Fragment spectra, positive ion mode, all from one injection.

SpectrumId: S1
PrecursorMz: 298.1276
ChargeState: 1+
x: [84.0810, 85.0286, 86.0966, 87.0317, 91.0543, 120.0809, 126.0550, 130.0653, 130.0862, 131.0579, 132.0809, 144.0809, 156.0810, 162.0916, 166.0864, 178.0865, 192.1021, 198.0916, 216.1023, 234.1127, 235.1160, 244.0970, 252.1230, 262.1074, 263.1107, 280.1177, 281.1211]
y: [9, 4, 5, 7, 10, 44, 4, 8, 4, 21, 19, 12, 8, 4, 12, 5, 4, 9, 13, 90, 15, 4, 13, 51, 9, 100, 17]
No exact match. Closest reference: a known compound, O=CC(NC(Cc1ccccc1)C(=O)O)C(O)C(O)C(O)CO ([M+H]+ 328.1391), shifted by -30.0106 (-CH2O). So [M+H]+ of C14H19NO6. The link is tentative. Eluted at 43 s.
Peak assignments: 280.1177: C14H18NO5+ loss of H2O; 262.1074: C14H16NO4+ loss of 2 H2O; 252.1230: C13H18NO4+ loss of CH2O2; 244.0970: C14H14NO3+ loss of 3 H2O; 234.1127: C13H16NO3+ loss of CH2O2 + H2O; 216.1023: C13H14NO2+ loss of CH6O4; 198.0916: C13H12NO+; 192.1021: C11H14NO2+; 178.0865: C10H12NO2+; 166.0864: C9H12NO2+; 162.0916: C10H12NO+; 156.0810: C11H10N+; 144.0809: C10H10N+; 132.0809: C9H10N+; 130.0653: C9H8N+; 91.0543: C7H7+; 85.0286: C4H5O2+

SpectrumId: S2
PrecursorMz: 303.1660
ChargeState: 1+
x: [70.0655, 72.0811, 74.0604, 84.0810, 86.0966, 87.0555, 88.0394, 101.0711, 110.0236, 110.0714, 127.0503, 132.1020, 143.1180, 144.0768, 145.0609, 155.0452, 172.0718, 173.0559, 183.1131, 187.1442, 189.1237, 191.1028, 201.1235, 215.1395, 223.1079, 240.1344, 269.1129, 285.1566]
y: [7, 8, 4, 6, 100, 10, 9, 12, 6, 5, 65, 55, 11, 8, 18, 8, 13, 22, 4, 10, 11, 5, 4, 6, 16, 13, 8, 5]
C12H23N4O5+; most likely C12H22N4O5 as [M+H]+. No structure assigned. (p = 1.00). Eluted at 43 s.
Peak assignments: 285.1566: C12H21N4O4+ loss of H2O; 240.1344: C11H18N3O3+ loss of CH5NO2; 223.1079: C11H15N2O3+ loss of CH8N2O2; 215.1395: C10H19N2O3+ loss of C2H4N2O2; 201.1235: C9H17N2O3+; 191.1028: C7H15N2O4+; 189.1237: C8H17N2O3+; 187.1442: C9H19N2O2+; 183.1131: C9H15N2O2+; 173.0559: C6H9N2O4+; 172.0718: C6H10N3O3+; 155.0452: C6H7N2O3+; 145.0609: C5H9N2O3+; 144.0768: C5H10N3O2+; 143.1180: C7H15N2O+; 132.1020: C6H14NO2+; 127.0503: C5H7N2O2+; 110.0714: C5H8N3+; 110.0236: C5H4NO2+; 101.0711: C4H9N2O+; 88.0394: C3H6NO2+; 87.0555: C3H7N2O+; 86.0966: C5H12N+; 84.0810: C5H10N+; 74.0604: C3H8NO+; 72.0811: C4H10N+; 70.0655: C4H8N+

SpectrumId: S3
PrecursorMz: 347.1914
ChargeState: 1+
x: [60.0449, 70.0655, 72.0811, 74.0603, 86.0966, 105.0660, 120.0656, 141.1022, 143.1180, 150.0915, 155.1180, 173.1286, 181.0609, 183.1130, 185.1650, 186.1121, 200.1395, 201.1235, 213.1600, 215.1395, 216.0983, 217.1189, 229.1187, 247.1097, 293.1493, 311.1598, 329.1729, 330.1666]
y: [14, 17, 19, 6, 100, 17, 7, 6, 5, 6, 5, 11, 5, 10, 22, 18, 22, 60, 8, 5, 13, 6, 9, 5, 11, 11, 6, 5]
C14H27N4O6+; most likely C14H26N4O6 as [M+H]+. No structure assigned. (p = 0.99). Eluted at 37 s.
Peak assignments: 330.1666: C14H24N3O6+ loss of NH3; 229.1187: C10H17N2O4+; 217.1189: C9H17N2O4+; 216.0983: C8H14N3O4+; 215.1395: C10H19N2O3+; 213.1600: C11H21N2O2+; 201.1235: C9H17N2O3+; 200.1395: C9H18N3O2+; 186.1121: C9H16NO3+; 185.1650: C10H21N2O+; 183.1130: C9H15N2O2+; 181.0609: C8H9N2O3+; 173.1286: C8H17N2O2+; 155.1180: C8H15N2O+; 150.0915: C9H12NO+; 143.1180: C7H15N2O+; 141.1022: C7H13N2O+; 105.0660: C3H9N2O2+; 86.0966: C5H12N+; 74.0603: C3H8NO+; 72.0811: C4H10N+; 70.0655: C4H8N+; 60.0449: C2H6NO+

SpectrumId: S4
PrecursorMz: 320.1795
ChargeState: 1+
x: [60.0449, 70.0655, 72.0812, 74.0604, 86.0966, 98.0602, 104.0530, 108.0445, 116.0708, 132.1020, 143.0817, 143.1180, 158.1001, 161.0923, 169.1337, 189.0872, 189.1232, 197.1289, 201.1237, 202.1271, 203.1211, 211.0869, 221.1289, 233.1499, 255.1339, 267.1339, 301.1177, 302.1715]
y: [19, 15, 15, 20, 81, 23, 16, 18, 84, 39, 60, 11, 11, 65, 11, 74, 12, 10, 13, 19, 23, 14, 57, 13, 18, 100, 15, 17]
C13H26N3O6+; most likely C13H25N3O6 as [M+H]+. No structure assigned. Class: Carboxylic acids and derivatives. (p = 0.98). Eluted at 42 s.
Peak assignments: 302.1715: C13H24N3O5+ loss of H2O; 267.1339: C13H19N2O4+ loss of 2 H2O + NH3; 255.1339: C12H19N2O4+ loss of CH7NO2; 233.1499: C10H21N2O4+ loss of C3H5NO2; 221.1289: C12H17N2O2+ loss of CH9NO4; 201.1237: C9H17N2O3+; 197.1289: C10H17N2O2+; 189.1232: C8H17N2O3+; 189.0872: C7H13N2O4+; 169.1337: C9H17N2O+; 161.0923: C6H13N2O3+; 143.1180: C7H15N2O+; 143.0817: C6H11N2O2+; 132.1020: C6H14NO2+; 116.0708: C5H10NO2+; 108.0445: C6H6NO+; 98.0602: C5H8NO+; 86.0966: C5H12N+; 74.0604: C3H8NO+; 72.0812: C4H10N+; 70.0655: C4H8N+; 60.0449: C2H6NO+
Structure candidates for C13H25N3O6 [M+H]+, most likely first: Ser-Thr-Ile, CCC(C)C(NC(=O)C(NC(=O)C(N)CO)C(C)O)C(=O)O: 8%; Ser-Thr-Leu, CC(C)CC(NC(=O)C(NC(=O)C(N)CO)C(C)O)C(=O)O: 6%; none of these: 86%

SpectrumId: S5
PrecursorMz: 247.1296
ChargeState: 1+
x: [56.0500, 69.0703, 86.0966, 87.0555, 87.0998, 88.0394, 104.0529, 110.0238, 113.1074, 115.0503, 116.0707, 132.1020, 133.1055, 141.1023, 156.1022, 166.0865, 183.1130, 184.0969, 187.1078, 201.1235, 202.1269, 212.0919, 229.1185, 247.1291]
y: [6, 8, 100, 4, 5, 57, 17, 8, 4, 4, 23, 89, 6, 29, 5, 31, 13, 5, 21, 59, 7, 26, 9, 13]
[M+H]+ of aspartylleucine (C10H18N2O5); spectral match. OC(=O)CC(N)C(=O)NC(CC(C)C)C(=O)O Isomers are not excluded. Eluted at 41 s.
Peak assignments: 247.1291: C10H19N2O5+ (precursor); 229.1185: C10H17N2O4+ loss of H2O; 212.0919: C10H14NO4+ loss of H2O + NH3; 201.1235: C9H17N2O3+ loss of CH2O2; 187.1078: C8H15N2O3+ loss of C2H4O2; 184.0969: C9H14NO3+ loss of CH5NO2; 183.1130: C9H15N2O2+ loss of CH2O2 + H2O; 166.0865: C9H12NO2+ loss of CH7NO3; 156.1022: C8H14NO2+ loss of C2H5NO3; 141.1023: C7H13N2O+; 132.1020: C6H14NO2+; 116.0707: C5H10NO2+; 115.0503: C4H7N2O2+; 113.1074: C6H13N2+; 110.0238: C5H4NO2+; 88.0394: C3H6NO2+; 87.0555: C3H7N2O+; 86.0966: C5H12N+; 69.0703: C5H9+; 56.0500: C3H6N+

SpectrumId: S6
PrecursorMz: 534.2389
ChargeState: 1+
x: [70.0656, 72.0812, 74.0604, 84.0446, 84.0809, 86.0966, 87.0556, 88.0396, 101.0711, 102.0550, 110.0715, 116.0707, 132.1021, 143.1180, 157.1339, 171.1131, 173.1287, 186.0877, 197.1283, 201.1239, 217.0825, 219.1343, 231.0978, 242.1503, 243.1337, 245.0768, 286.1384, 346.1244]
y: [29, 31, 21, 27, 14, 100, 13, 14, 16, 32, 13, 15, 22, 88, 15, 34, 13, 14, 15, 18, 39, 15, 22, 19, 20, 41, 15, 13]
C21H36N5O11+; most likely C21H35N5O11 as [M+H]+. No structure assigned. Class: Polypeptides. (p = 0.98). Eluted at 38 s.
Peak assignments: 346.1244: C13H20N3O8+; 286.1384: C12H20N3O5+; 245.0768: C9H13N2O6+; 243.1337: C11H19N2O4+; 242.1503: C11H20N3O3+; 231.0978: C9H15N2O5+; 219.1343: C9H19N2O4+; 217.0825: C8H13N2O5+; 201.1239: C9H17N2O3+; 197.1283: C10H17N2O2+; 186.0877: C7H12N3O3+; 173.1287: C8H17N2O2+; 171.1131: C8H15N2O2+; 157.1339: C8H17N2O+; 143.1180: C7H15N2O+; 132.1021: C6H14NO2+; 116.0707: C5H10NO2+; 110.0715: C5H8N3+; 102.0550: C4H8NO2+; 101.0711: C4H9N2O+; 88.0396: C3H6NO2+; 87.0556: C3H7N2O+; 86.0966: C5H12N+; 84.0809: C5H10N+; 84.0446: C4H6NO+; 74.0604: C3H8NO+; 72.0812: C4H10N+; 70.0656: C4H8N+

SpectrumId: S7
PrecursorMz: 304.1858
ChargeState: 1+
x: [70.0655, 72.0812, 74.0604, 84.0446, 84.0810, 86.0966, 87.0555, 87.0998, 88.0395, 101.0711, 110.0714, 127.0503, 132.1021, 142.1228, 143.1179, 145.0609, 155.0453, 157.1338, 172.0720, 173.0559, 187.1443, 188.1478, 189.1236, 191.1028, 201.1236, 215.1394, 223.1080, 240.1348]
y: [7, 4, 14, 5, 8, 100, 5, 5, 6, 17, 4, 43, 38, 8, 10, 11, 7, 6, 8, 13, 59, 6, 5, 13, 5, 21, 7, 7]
C13H26N3O5+; most likely C13H25N3O5 as [M+H]+. No structure assigned. Class: Polypeptides. (p = 1.00). Eluted at 41 s.
Peak assignments: 240.1348: C11H18N3O3+ loss of C2H8O2; 223.1080: C11H15N2O3+ loss of C2H11NO2; 215.1394: C10H19N2O3+ loss of C3H7NO2; 201.1236: C9H17N2O3+; 191.1028: C7H15N2O4+; 189.1236: C8H17N2O3+; 187.1443: C9H19N2O2+; 173.0559: C6H9N2O4+; 172.0720: C6H10N3O3+; 157.1338: C8H17N2O+; 155.0453: C6H7N2O3+; 145.0609: C5H9N2O3+; 143.1179: C7H15N2O+; 142.1228: C8H16NO+; 132.1021: C6H14NO2+; 127.0503: C5H7N2O2+; 110.0714: C5H8N3+; 101.0711: C4H9N2O+; 88.0395: C3H6NO2+; 87.0555: C3H7N2O+; 86.0966: C5H12N+; 84.0810: C5H10N+; 84.0446: C4H6NO+; 74.0604: C3H8NO+; 72.0812: C4H10N+; 70.0655: C4H8N+

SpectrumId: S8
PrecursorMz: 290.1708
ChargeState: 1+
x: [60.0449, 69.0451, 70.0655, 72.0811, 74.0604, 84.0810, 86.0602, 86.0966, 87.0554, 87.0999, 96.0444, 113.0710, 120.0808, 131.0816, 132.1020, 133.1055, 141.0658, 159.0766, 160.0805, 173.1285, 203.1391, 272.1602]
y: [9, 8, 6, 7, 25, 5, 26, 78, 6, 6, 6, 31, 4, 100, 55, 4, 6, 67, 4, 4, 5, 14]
C12H24N3O5+; most likely C12H23N3O5 as [M+H]+. No structure assigned. Class: Carboxylic acids and derivatives. (p = 0.99). Eluted at 43 s.
Peak assignments: 272.1602: C12H22N3O4+ loss of H2O; 203.1391: C9H19N2O3+ loss of C3H5NO2; 173.1285: C8H17N2O2+; 159.0766: C6H11N2O3+; 141.0658: C6H9N2O2+; 132.1020: C6H14NO2+; 131.0816: C5H11N2O2+; 113.0710: C5H9N2O+; 96.0444: C5H6NO+; 87.0554: C3H7N2O+; 86.0966: C5H12N+; 86.0602: C4H8NO+; 84.0810: C5H10N+; 74.0604: C3H8NO+; 72.0811: C4H10N+; 70.0655: C4H8N+; 69.0451: C3H5N2+; 60.0449: C2H6NO+
Structure candidates for C12H23N3O5 [M+H]+, most likely first: Gly-Thr-Leu, CC(C)CC(NC(=O)C(NC(=O)CN)C(C)O)C(=O)O: 12%; Ser-Ala-Leu, CC(C)CC(NC(=O)C(C)NC(=O)C(N)CO)C(=O)O: 3%; none of these: 85%

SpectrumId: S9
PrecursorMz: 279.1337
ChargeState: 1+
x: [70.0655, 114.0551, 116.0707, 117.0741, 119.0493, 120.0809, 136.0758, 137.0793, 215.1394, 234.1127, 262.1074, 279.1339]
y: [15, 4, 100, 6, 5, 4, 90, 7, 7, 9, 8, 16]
[M+H]+, C14H18N2O4, NC(Cc1ccc(O)cc1)C(=O)N1CCCC1C(=O)O, tyrosyl-proline [level 2]. (Organic acids and derivatives / Carboxylic acids and derivatives). Eluted at 41 s.
Peak assignments: 279.1339: C14H19N2O4+ (precursor); 262.1074: C14H16NO4+ loss of NH3; 234.1127: C13H16NO3+ loss of CH3NO; 136.0758: C8H10NO+ tyrosine immonium; 119.0493: C8H7O+; 116.0707: C5H10NO2+; 114.0551: C5H8NO2+; 70.0655: C4H8N+ pyrrolinium (proline/pyrrolidine immonium)

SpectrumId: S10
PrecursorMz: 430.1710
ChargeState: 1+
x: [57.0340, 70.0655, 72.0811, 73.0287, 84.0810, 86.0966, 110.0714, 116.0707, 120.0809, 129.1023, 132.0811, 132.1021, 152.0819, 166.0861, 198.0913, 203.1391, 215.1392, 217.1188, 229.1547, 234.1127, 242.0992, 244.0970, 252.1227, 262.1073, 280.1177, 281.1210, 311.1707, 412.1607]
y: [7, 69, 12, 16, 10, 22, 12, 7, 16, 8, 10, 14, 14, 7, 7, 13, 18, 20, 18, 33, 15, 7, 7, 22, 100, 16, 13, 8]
C19H28NO10+; most likely C19H27NO10 as [M+H]+. No structure assigned. (p = 0.97). Eluted at 37 s.
Peak assignments: 412.1607: C19H26NO9+ loss of H2O; 280.1177: C14H18NO5+; 262.1073: C14H16NO4+; 252.1227: C13H18NO4+; 234.1127: C13H16NO3+; 198.0913: C13H12NO+; 166.0861: C9H12NO2+; 132.1021: C6H14NO2+; 132.0811: C9H10N+; 116.0707: C5H10NO2+; 86.0966: C5H12N+; 84.0810: C5H10N+; 73.0287: C3H5O2+; 72.0811: C4H10N+; 70.0655: C4H8N+; 57.0340: C3H5O+

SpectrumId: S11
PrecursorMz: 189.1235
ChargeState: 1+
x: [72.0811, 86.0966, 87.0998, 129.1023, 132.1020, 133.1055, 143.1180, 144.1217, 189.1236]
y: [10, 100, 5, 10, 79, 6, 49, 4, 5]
Composition C8H17N2O3+; not identified further. Class: Carboxylic acids and derivatives. (p = 1.00). Eluted at 44 s.
Peak assignments: 189.1236: C8H17N2O3+ (precursor); 143.1180: C7H15N2O+ loss of CH2O2; 132.1020: C6H14NO2+ loss of C2H3NO; 129.1023: C6H13N2O+ loss of C2H4O2; 86.0966: C5H12N+; 72.0811: C4H10N+

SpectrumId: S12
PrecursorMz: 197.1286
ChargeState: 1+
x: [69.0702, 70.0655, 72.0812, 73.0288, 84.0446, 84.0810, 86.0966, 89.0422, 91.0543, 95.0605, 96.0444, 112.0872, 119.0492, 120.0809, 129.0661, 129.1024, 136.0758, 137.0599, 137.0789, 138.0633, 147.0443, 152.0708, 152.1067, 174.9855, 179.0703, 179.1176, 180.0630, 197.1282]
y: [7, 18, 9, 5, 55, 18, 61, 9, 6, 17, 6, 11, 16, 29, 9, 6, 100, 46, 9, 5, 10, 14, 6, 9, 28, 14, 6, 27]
Composition C10H17N2O2+; not identified further. (p = 1.00). Eluted at 43 s.
Peak assignments: 197.1282: C10H17N2O2+ (precursor); 179.1176: C10H15N2O+ loss of H2O; 152.1067: C9H14NO+ loss of CH3NO; 152.0708: C8H10NO2+ loss of C2H7N; 137.0599: C8H9O2+ loss of C2H8N2; 136.0758: C8H10NO+ loss of C2H7NO; 129.1024: C6H13N2O+ loss of C4H4O; 129.0661: C5H9N2O2+ loss of C5H8; 119.0492: C8H7O+ loss of C2H10N2O; 96.0444: C5H6NO+; 95.0605: C5H7N2+; 91.0543: C7H7+; 86.0966: C5H12N+; 84.0810: C5H10N+; 84.0446: C4H6NO+; 73.0288: C3H5O2+; 72.0812: C4H10N+; 70.0655: C4H8N+; 69.0702: C5H9+

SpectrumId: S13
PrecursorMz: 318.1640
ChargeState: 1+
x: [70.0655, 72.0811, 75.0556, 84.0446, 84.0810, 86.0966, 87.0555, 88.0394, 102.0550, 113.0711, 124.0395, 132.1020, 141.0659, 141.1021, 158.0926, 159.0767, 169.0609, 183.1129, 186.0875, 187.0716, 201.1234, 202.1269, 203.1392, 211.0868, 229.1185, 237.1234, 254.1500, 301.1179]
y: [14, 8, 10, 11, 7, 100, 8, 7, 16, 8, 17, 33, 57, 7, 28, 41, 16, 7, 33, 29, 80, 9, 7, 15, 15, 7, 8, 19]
C13H24N3O6+; most likely C13H23N3O6 as [M+H]+. No structure assigned. (p = 0.94). Eluted at 45 s.
Peak assignments: 254.1500: C12H20N3O3+ loss of CH2O2 + H2O; 237.1234: C12H17N2O3+ loss of CH7NO3; 229.1185: C10H17N2O4+ loss of C3H7NO2; 203.1392: C9H19N2O3+; 201.1234: C9H17N2O3+; 187.0716: C7H11N2O4+; 186.0875: C7H12N3O3+; 183.1129: C9H15N2O2+; 169.0609: C7H9N2O3+; 159.0767: C6H11N2O3+; 158.0926: C6H12N3O2+; 141.1021: C7H13N2O+; 141.0659: C6H9N2O2+; 132.1020: C6H14NO2+; 124.0395: C6H6NO2+; 113.0711: C5H9N2O+; 102.0550: C4H8NO2+; 88.0394: C3H6NO2+; 87.0555: C3H7N2O+; 86.0966: C5H12N+; 84.0810: C5H10N+; 84.0446: C4H6NO+; 75.0556: C2H7N2O+; 72.0811: C4H10N+; 70.0655: C4H8N+
Structure candidates for C13H23N3O6 [M+H]+, most likely first: Glu-Gly-Ile, CCC(C)C(NC(=O)CNC(=O)C(N)CCC(=O)O)C(=O)O: 9%; Glu-Gly-Leu, CC(C)CC(NC(=O)CNC(=O)C(N)CCC(=O)O)C(=O)O: 4%; Gly-Glu-Ile, CCC(C)C(NC(=O)C(CCC(=O)O)NC(=O)CN)C(=O)O: 4%; Gly-Glu-Leu, CC(C)CC(NC(=O)C(CCC(=O)O)NC(=O)CN)C(=O)O: 3%; none of these: 80%

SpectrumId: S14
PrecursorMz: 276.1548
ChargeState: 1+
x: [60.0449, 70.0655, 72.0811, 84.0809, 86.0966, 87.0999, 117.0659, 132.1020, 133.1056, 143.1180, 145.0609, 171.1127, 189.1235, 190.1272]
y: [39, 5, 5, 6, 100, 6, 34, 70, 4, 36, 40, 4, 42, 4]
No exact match. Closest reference: Gly-Ile, CCC(C)C(NC(=O)CN)C(=O)O ([M+H]+ 189.1234), shifted by +87.0320 (+C3H5NO2). That gives C11H21N3O5 ([M+H]+). The scaffold is a hypothesis. Eluted at 45 s.
Peak assignments: 189.1235: C8H17N2O3+ loss of C3H5NO2; 171.1127: C8H15N2O2+; 143.1180: C7H15N2O+; 132.1020: C6H14NO2+; 86.0966: C5H12N+; 84.0809: C5H10N+; 72.0811: C4H10N+; 70.0655: C4H8N+; 60.0449: C2H6NO+

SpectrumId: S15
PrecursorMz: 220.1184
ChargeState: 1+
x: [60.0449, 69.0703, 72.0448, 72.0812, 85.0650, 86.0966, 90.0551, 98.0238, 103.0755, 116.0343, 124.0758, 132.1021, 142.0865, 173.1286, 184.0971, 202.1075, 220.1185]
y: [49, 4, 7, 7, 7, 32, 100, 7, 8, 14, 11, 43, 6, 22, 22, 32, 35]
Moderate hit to pantothenic acid, CC(C)(CO)C(O)C(=O)NCCC(=O)O; C9H17NO5 as [M+H]+. The formula is firmer than the structure. Eluted at 40 s.
Peak assignments: 220.1185: C9H18NO5+ (precursor); 202.1075: C9H16NO4+ loss of H2O; 184.0971: C9H14NO3+ loss of 2 H2O; 142.0865: C7H12NO2+ loss of C2H6O3; 124.0758: C7H10NO+ loss of C2H8O4; 116.0343: C4H6NO3+; 103.0755: C5H11O2+; 98.0238: C4H4NO2+; 90.0551: C3H8NO2+; 86.0966: C5H12N+; 85.0650: C5H9O+; 72.0448: C3H6NO+; 69.0703: C5H9+

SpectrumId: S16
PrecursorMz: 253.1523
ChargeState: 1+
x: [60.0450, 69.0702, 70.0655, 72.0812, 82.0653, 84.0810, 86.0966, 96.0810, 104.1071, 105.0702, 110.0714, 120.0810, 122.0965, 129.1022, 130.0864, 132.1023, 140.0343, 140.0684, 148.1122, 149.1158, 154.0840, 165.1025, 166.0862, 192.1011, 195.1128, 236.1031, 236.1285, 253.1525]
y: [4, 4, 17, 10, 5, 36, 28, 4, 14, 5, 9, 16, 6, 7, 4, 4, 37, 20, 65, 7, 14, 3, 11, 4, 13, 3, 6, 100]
C11H22N2NaO3+; most likely C11H22N2O3 as [M+Na]+. No structure assigned. (p = 0.93). Eluted at 46 s.
Peak assignments: 253.1525: C11H22N2NaO3+ (precursor); 166.0862: C9H12NO2+ loss of C2H10NNaO; 165.1025: C9H13N2O+ loss of C2H9NaO2; 154.0840: C6H13NNaO2+ loss of C5H9NO; 148.1122: C10H14N+; 140.0684: C5H11NNaO2+; 132.1023: C6H14NO2+; 130.0864: C6H12NO2+; 129.1022: C6H13N2O+; 122.0965: C8H12N+; 105.0702: C8H9+; 104.1071: C5H14NO+; 96.0810: C6H10N+; 86.0966: C5H12N+; 84.0810: C5H10N+; 82.0653: C5H8N+; 72.0812: C4H10N+; 70.0655: C4H8N+; 69.0702: C5H9+; 60.0450: C2H6NO+

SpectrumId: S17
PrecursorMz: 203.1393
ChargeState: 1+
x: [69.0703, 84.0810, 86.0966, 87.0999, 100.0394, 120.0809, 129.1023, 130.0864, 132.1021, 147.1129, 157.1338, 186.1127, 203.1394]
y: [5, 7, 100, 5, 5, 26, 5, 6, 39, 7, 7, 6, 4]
Composition C9H19N2O3+; not identified further. Class: Carboxylic acids and derivatives. (p = 1.00). Eluted at 45 s.
Peak assignments: 203.1394: C9H19N2O3+ (precursor); 186.1127: C9H16NO3+ loss of NH3; 157.1338: C8H17N2O+ loss of CH2O2; 147.1129: C6H15N2O2+ loss of C3H4O; 132.1021: C6H14NO2+ loss of C3H5NO; 130.0864: C6H12NO2+ loss of C3H7NO; 129.1023: C6H13N2O+ loss of C3H6O2; 100.0394: C4H6NO2+; 86.0966: C5H12N+; 84.0810: C5H10N+; 69.0703: C5H9+

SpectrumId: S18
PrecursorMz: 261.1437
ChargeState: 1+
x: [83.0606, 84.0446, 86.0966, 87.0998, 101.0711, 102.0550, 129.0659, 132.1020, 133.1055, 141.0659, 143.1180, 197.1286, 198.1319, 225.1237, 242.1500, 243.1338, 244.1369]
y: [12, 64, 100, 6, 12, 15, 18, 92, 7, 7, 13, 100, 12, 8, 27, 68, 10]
Composition C11H21N2O5+; not identified further. (p = 1.00). Eluted at 40 s.
Peak assignments: 243.1338: C11H19N2O4+ loss of H2O; 225.1237: C11H17N2O3+ loss of 2 H2O; 197.1286: C10H17N2O2+ loss of CH2O2 + H2O; 143.1180: C7H15N2O+; 141.0659: C6H9N2O2+; 132.1020: C6H14NO2+; 129.0659: C5H9N2O2+; 102.0550: C4H8NO2+; 101.0711: C4H9N2O+; 86.0966: C5H12N+; 84.0446: C4H6NO+; 83.0606: C4H7N2+

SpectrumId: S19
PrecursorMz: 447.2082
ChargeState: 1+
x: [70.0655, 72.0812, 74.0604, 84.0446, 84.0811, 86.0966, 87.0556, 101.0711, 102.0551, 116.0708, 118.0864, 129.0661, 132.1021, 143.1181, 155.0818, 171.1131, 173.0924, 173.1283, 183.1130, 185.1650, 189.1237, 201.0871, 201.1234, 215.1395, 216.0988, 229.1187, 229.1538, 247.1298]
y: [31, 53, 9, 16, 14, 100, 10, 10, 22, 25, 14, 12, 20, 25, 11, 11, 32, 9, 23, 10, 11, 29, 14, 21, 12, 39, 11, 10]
C18H31N4O9+; most likely C18H30N4O9 as [M+H]+. No structure assigned. (p = 0.91). Eluted at 39 s.
Peak assignments: 247.1298: C10H19N2O5+; 229.1538: C11H21N2O3+; 229.1187: C10H17N2O4+; 216.0988: C8H14N3O4+; 215.1395: C10H19N2O3+; 201.1234: C9H17N2O3+; 201.0871: C8H13N2O4+; 189.1237: C8H17N2O3+; 185.1650: C10H21N2O+; 183.1130: C9H15N2O2+; 173.1283: C8H17N2O2+; 173.0924: C7H13N2O3+; 171.1131: C8H15N2O2+; 155.0818: C7H11N2O2+; 143.1181: C7H15N2O+; 132.1021: C6H14NO2+; 129.0661: C5H9N2O2+; 118.0864: C5H12NO2+; 116.0708: C5H10NO2+; 102.0551: C4H8NO2+; 101.0711: C4H9N2O+; 87.0556: C3H7N2O+; 86.0966: C5H12N+; 84.0811: C5H10N+; 84.0446: C4H6NO+; 74.0604: C3H8NO+; 72.0812: C4H10N+; 70.0655: C4H8N+

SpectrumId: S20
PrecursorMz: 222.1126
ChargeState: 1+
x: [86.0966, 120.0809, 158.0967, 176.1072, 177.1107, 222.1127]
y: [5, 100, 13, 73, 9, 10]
C12H16NO3+; most likely C12H15NO3 as [M+H]+. No structure assigned. (p = 0.98). Eluted at 44 s.
Peak assignments: 222.1127: C12H16NO3+ (precursor); 176.1072: C11H14NO+ loss of CH2O2; 158.0967: C11H12N+ loss of CH2O2 + H2O; 86.0966: C5H12N+
Structure candidates for C12H15NO3 [M+H]+, most likely first: 3-phenyl-2-(propanoylamino)propanoic acid, CCC(=O)NC(Cc1ccccc1)C(=O)O: 8%; 2-(2-oxopropylamino)-3-phenylpropanoic acid, CC(=O)CNC(Cc1ccccc1)C(=O)O: 4%; none of these: 88%

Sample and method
Organism: Mus musculus
Acquired on: QExactive
Preparation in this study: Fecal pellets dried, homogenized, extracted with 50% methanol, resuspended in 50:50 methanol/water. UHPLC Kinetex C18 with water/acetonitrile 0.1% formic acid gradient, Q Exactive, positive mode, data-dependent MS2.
Strain: DBA/2J
Time: 2 weeks
Material: feces
Study: Mouse Paroxetine administration
MassIVE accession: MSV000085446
